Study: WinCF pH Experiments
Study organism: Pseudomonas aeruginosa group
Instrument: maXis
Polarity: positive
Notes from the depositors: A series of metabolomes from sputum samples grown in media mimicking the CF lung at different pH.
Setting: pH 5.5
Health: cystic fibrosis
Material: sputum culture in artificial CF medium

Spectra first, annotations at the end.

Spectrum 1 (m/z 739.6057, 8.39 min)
184.074, 1628 = C9H12O4+•;
185.080, 687;
381.297, 10000;
382.300, 2529;
383.302, 333
Spectrum 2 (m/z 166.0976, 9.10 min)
68.909, 1265;
90.970, 1517;
103.053, 1104;
107.060, 1288 = C6H7N2+ (loss of C2H5NO);
123.081, 1218;
124.086, 10000 = C6H10N3+ (loss of C2H2O);
125.090, 851;
132.078, 1494;
149.094, 1080 = C8H11N3+•
Spectrum 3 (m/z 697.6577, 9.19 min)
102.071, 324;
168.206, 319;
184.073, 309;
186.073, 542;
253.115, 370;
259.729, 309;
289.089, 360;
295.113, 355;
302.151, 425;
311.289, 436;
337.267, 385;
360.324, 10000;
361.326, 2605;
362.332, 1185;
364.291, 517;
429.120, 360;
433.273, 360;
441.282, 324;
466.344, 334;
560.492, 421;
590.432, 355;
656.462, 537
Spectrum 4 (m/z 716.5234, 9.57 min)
95.082, 688;
139.152, 710;
184.073, 10000 = C5H15NO4P+;
198.049, 688;
240.235, 676;
261.780, 676;
275.752, 688;
283.279, 947;
317.247, 733 = C21H33O2+;
327.260, 970;
337.270, 1060;
362.278, 834;
438.506, 891;
441.306, 710;
574.305, 699;
575.501, 9346 = C37H67O4+;
576.503, 5244;
577.513, 1488;
579.533, 823 = C37H71O4+;
584.540, 789;
666.478, 880;
714.684, 721
Spectrum 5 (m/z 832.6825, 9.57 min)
98.068, 533;
138.054, 508 = C7H8NO2+;
184.073, 10000 = C5H15NO4P+;
184.110, 613 = C6H19NO3P+;
185.079, 791;
231.220, 581;
296.261, 468;
352.168, 492;
354.436, 565;
438.504, 839 = C30H64N+;
439.493, 783;
443.394, 484;
451.306, 557;
455.314, 508;
490.353, 500;
515.266, 525;
522.585, 541;
652.618, 952;
670.636, 1066 = C41H84NO5+;
689.648, 508;
813.649, 525;
831.177, 492
Spectrum 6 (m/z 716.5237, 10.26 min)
97.096, 699;
123.119, 753;
133.086, 645;
177.111, 635;
184.075, 2812 = C12H10NO+;
195.004, 645 = C5H8O6P+;
196.074, 635 = C6H15NO4P+;
239.238, 826 = C16H31O+;
240.239, 599;
263.236, 1053 = C18H31O+;
264.270, 653;
268.261, 653;
282.279, 1451 = C18H36NO+;
283.225, 844 = C17H31O3+;
306.283, 617;
313.272, 1279 = C19H37O3+;
382.300, 671;
466.534, 1252 = C32H68N+;
518.490, 1035 = C34H64NO2+;
575.503, 10000 = C37H67O4+;
576.505, 3540;
577.510, 1770
Spectrum 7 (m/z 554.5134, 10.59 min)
123.117, 317;
149.136, 320;
252.270, 3821 = C17H34N+;
253.270, 794;
264.269, 10000 = C18H34N+;
265.271, 1624;
266.270, 345;
272.257, 358;
282.280, 1646 = C18H36NO+;
534.549, 345;
552.606, 305
Spectrum 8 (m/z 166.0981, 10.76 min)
58.926, 759;
75.001, 746;
95.059, 493;
96.057, 809;
107.061, 2365 = C6H7N2+ (loss of C2H5NO);
107.081, 620;
110.043, 544;
123.080, 2098;
124.051, 303;
124.087, 10000 = C6H10N3+ (loss of C2H2O);
125.090, 733;
126.067, 316;
126.083, 316;
146.100, 556
Spectrum 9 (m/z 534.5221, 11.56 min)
124.088, 1060;
172.121, 1029;
188.158, 1444;
227.963, 968;
252.266, 1213;
264.267, 10000 = C18H34N+;
265.268, 4148;
278.282, 2273 = C19H36N+;
282.279, 3486 = C18H36NO+;
282.312, 1643;
284.294, 1536 = C18H38NO+;
285.292, 952;
286.307, 2151;
321.196, 968;
452.513, 1044;
457.346, 983;
478.529, 1659;
479.526, 1198;
505.543, 1168;
520.589, 1582;
531.497, 1213;
532.479, 1136

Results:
1 (739.6057): The ion is C42H84NaO8+.
2 (166.0976): Likely formula C8H11N3O ([M+H]+, ion C8H12N3O+).
Chance of each structure for C8H11N3O [M+H]+: N-(4,6-dimethylpyrimidin-2-yl)acetamide, CC(=O)Nc1nc(C)cc(C)n1 (0.18); something else (0.82)
3 (697.6577): The ion is C44H86N2NaO2+. Another ion of the same compound would help confirm this.
4 (716.5234): The ion is C39H75NO8P+.
5 (832.6825): Fragments are those of a phosphatidylcholine. Mass fits PC 39:0, C47H94NO8P, as [M+H]+.
6 (716.5237): The ion is C39H75NO8P+.
7 (554.5134): Likely formula C34H67NO4 ([M+H]+, ion C34H68NO4+).
8 (166.0981): Likely formula C8H11N3O ([M+H]+, ion C8H12N3O+).
Chance of each structure for C8H11N3O [M+H]+: N-(4,6-dimethylpyrimidin-2-yl)acetamide, CC(=O)Nc1nc(C)cc(C)n1 (0.18); something else (0.82)
9 (534.5221): Cer 18:1;O2/17:0, C35H69NO3, [M+H-H2O]+; ceramide by its class-specific fragments.
